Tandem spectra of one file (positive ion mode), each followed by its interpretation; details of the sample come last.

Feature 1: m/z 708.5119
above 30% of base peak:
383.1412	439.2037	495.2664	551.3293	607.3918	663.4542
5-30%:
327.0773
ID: Unassigned. It comes off at 11.9 min.

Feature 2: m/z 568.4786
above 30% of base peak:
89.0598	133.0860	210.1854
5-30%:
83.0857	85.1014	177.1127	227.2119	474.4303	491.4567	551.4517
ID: Composition C30H66NO8+; not identified further. Class: Organooxygen compounds. It comes off at 12.0 min.
Assigned peaks: 551.4517 = C30H63O8+ (loss of NH3) | 210.1854 = C13H24NO+ | 85.1014 = C6H13+ | 83.0857 = C6H11+

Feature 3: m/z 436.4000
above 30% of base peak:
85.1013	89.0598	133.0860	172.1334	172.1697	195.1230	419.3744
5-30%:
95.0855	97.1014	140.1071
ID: Composition C24H54NO5+; not identified further. Class: Organooxygen compounds. It comes off at 12.0 min.
Assigned peaks: 419.3744 = C24H51O5+ (loss of NH3) | 195.1230 = C8H19O5+ | 172.1697 = C10H22NO+ | 172.1334 = C9H18NO2+ | 97.1014 = C7H13+ | 95.0855 = C7H11+ | 85.1013 = C6H13+

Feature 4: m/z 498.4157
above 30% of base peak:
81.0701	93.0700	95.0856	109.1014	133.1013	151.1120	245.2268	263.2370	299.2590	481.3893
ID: Likely formula C29H52O5 ([M+NH4]+, ion C29H56NO5+). It comes off at 12.1 min.
Assigned peaks: 481.3893 = C29H53O5+ (loss of NH3) | 299.2590 = C18H35O3+ (loss of C11H21NO2) | 263.2370 = C18H31O+ | 245.2268 = C18H29+ | 151.1120 = C10H15O+ | 133.1013 = C10H13+ | 109.1014 = C8H13+ | 95.0856 = C7H11+ | 93.0700 = C7H9+ | 81.0701 = C6H9+

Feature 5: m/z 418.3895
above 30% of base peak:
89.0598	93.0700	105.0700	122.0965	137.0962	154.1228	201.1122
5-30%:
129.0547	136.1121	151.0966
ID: Composition C24H52NO4+; not identified further. Class: Organooxygen compounds. It comes off at 12.1 min.
Assigned peaks: 154.1228 = C9H16NO+ | 151.0966 = C6H15O4+ | 137.0962 = C9H13O+ | 129.0547 = C6H9O3+ | 105.0700 = C8H9+ | 93.0700 = C7H9+

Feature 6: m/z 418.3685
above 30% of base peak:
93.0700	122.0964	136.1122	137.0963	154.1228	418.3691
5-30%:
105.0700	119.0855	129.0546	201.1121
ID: Composition C27H48NO2+; not identified further. It comes off at 12.1 min.
Assigned peaks: 418.3691 = precursor | 154.1228 = C9H16NO+ | 137.0963 = C9H13O+ | 136.1122 = C9H14N+ | 122.0964 = C8H12N+ | 119.0855 = C9H11+ | 105.0700 = C8H9+ | 93.0700 = C7H9+

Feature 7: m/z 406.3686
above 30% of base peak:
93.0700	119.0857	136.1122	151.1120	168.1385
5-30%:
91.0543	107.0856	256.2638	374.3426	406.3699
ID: Composition C26H48NO2+; not identified further. It comes off at 12.2 min.
Assigned peaks: 406.3699 = precursor | 374.3426 = C25H44NO+ (loss of CH4O) | 256.2638 = C16H34NO+ (loss of C10H14O) | 168.1385 = C10H18NO+ | 151.1120 = C10H15O+ | 136.1122 = C9H14N+ | 119.0857 = C9H11+ | 107.0856 = C8H11+ | 93.0700 = C7H9+ | 91.0543 = C7H7+

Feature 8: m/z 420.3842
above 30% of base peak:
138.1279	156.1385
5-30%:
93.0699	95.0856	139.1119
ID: Composition C27H50NO2+; not identified further. It comes off at 12.2 min.
Assigned peaks: 156.1385 = C9H18NO+ | 139.1119 = C9H15O+ | 138.1279 = C9H16N+ | 95.0856 = C7H11+ | 93.0699 = C7H9+

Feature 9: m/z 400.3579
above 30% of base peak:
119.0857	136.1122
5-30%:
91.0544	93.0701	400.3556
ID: Composition C27H46NO+; not identified further. It comes off at 12.3 min.
Assigned peaks: 400.3556 = precursor | 136.1122 = C9H14N+ | 119.0857 = C9H11+ | 93.0701 = C7H9+ | 91.0544 = C7H7+

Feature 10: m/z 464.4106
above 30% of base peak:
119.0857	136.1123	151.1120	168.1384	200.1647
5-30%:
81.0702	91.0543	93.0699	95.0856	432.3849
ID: Likely formula C29H53NO3 ([M+H]+, ion C29H54NO3+). It comes off at 12.3 min.
Assigned peaks: 432.3849 = C28H50NO2+ (loss of CH4O) | 200.1647 = C11H22NO2+ | 168.1384 = C10H18NO+ | 151.1120 = C10H15O+ | 136.1123 = C9H14N+ | 119.0857 = C9H11+ | 95.0856 = C7H11+ | 93.0699 = C7H9+ | 91.0543 = C7H7+ | 81.0702 = C6H9+

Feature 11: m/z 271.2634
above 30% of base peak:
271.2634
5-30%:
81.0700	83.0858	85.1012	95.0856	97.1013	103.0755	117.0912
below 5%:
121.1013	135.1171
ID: Likely formula C17H34O2 ([M+H]+, ion C17H35O2+). It comes off at 12.3 min.
Assigned peaks: 271.2634 = precursor | 135.1171 = C10H15+ (loss of C7H20O2) | 121.1013 = C9H13+ (loss of C8H22O2) | 117.0912 = C6H13O2+ (loss of C11H22) | 103.0755 = C5H11O2+ (loss of C12H24) | 97.1013 = C7H13+ (loss of C10H22O2) | 95.0856 = C7H11+ (loss of C10H24O2) | 85.1012 = C6H13+ (loss of C11H22O2) | 83.0858 = C6H11+ (loss of C11H24O2) | 81.0700 = C6H9+ (loss of C11H26O2)

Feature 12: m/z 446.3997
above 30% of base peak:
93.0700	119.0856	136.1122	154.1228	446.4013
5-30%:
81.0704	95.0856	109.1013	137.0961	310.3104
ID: Composition C29H52NO2+; not identified further. It comes off at 12.4 min.
Assigned peaks: 446.4013 = precursor | 310.3104 = C20H40NO+ (loss of C9H12O) | 154.1228 = C9H16NO+ | 137.0961 = C9H13O+ | 136.1122 = C9H14N+ | 119.0856 = C9H11+ | 109.1013 = C8H13+ | 95.0856 = C7H11+ | 93.0700 = C7H9+ | 81.0704 = C6H9+

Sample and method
Source given for the study: environmental samples
MS platform: Q Exactive
Study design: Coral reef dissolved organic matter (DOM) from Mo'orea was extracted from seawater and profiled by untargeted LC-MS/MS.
Setting: coral reef, Mo'orea
Method: Q Exactive LC-MS/MS, PPL extract
Material: seawater DOM (PPL extract)
Data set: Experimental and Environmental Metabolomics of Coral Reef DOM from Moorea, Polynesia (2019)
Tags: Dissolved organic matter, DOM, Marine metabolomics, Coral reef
